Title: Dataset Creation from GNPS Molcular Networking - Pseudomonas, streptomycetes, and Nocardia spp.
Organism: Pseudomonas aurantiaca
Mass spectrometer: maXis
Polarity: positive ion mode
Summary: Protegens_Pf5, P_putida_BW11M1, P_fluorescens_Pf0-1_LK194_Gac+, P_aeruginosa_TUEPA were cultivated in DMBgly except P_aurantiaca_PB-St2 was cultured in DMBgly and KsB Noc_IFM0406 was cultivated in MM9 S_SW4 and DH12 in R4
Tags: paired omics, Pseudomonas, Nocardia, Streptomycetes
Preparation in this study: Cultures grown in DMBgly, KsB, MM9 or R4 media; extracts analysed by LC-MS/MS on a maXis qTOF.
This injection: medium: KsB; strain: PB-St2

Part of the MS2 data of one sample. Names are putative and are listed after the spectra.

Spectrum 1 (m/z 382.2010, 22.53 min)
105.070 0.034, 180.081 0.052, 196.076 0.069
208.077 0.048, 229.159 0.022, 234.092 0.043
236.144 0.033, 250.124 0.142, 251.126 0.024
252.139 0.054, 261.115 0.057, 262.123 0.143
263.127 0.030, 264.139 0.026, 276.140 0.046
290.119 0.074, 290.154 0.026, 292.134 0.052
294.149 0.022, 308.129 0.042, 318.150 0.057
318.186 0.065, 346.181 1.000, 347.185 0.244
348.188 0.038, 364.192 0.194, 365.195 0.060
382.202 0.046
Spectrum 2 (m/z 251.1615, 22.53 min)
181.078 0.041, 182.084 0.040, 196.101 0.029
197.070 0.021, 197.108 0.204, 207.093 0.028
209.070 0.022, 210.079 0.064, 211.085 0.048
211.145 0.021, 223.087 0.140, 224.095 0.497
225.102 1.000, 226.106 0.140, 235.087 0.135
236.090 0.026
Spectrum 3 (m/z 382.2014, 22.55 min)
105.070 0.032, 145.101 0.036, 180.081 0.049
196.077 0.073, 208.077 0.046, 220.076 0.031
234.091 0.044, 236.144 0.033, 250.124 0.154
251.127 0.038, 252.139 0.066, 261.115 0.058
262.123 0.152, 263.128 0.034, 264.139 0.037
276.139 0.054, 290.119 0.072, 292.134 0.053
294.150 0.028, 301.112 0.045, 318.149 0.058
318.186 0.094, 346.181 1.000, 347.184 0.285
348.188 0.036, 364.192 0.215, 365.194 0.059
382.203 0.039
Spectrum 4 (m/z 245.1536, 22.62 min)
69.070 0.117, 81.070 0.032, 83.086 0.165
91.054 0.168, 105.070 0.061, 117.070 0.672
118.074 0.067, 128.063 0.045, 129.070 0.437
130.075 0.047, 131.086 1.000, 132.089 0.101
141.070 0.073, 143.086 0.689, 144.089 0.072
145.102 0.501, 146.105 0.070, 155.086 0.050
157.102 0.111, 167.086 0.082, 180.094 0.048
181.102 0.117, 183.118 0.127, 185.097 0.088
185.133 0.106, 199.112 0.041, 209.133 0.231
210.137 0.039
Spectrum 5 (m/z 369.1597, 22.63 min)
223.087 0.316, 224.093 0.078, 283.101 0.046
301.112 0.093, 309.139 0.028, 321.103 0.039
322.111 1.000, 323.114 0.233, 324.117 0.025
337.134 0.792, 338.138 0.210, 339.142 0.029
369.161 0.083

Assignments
1 (382.2010): The ion is C23H28NO4+.
Assigned peaks: 180.081 = C13H10N+; 196.076 = C13H10NO+; 208.077 = C14H10NO+; 234.092 = C16H12NO+; 250.124 = C17H16NO+; 252.139 = C17H18NO+; 262.123 = C18H16NO+; 276.140 = C19H18NO+; 292.134 = C19H18NO2+ (C4H10O2 lost); 308.129 = C19H18NO3+ (C4H10O lost); 318.150 = C21H20NO2+ (C2H8O2 lost); 318.186 = C22H24NO+ (CH2O2 + H2O lost); 346.181 = C23H24NO2+ (2 H2O lost); 364.192 = C23H26NO3+ (H2O lost); 382.202 = C23H28NO4+ (precursor)
2 (251.1615): Unassigned.
3 (382.2014): The ion is C23H28NO4+.
Assigned peaks: 180.081 = C13H10N+; 196.077 = C13H10NO+; 208.077 = C14H10NO+; 234.091 = C16H12NO+; 250.124 = C17H16NO+; 252.139 = C17H18NO+; 262.123 = C18H16NO+; 276.139 = C19H18NO+; 292.134 = C19H18NO2+ (C4H10O2 lost); 318.149 = C21H20NO2+ (C2H8O2 lost); 318.186 = C22H24NO+ (CH2O2 + H2O lost); 346.181 = C23H24NO2+ (2 H2O lost); 364.192 = C23H26NO3+ (H2O lost); 382.203 = C23H28NO4+ (precursor)
4 (245.1536): The ion is C16H21O2+.
Assigned peaks: 69.070 = C5H9+; 83.086 = C6H11+; 91.054 = C7H7+; 105.070 = C8H9+; 117.070 = C9H9+; 129.070 = C10H9+; 131.086 = C10H11+; 141.070 = C11H9+; 143.086 = C11H11+; 145.102 = C11H13+; 155.086 = C12H11+ (C4H10O2 lost); 157.102 = C12H13+ (C4H8O2 lost); 167.086 = C13H11+ (C3H10O2 lost); 181.102 = C14H13+ (C2H8O2 lost); 183.118 = C14H15+ (C2H6O2 lost); 185.097 = C13H13O+ (C3H8O lost); 185.133 = C14H17+ (C2H4O2 lost); 199.112 = C14H15O+ (C2H6O lost); 209.133 = C16H17+ (2 H2O lost)
5 (369.1597): The ion is C24H21N2O2+.
Assigned peaks: 223.087 = C14H11N2O+; 322.111 = C22H14N2O+•; 337.134 = C23H17N2O+ (CH4O lost); 369.161 = C24H21N2O2+ (precursor)
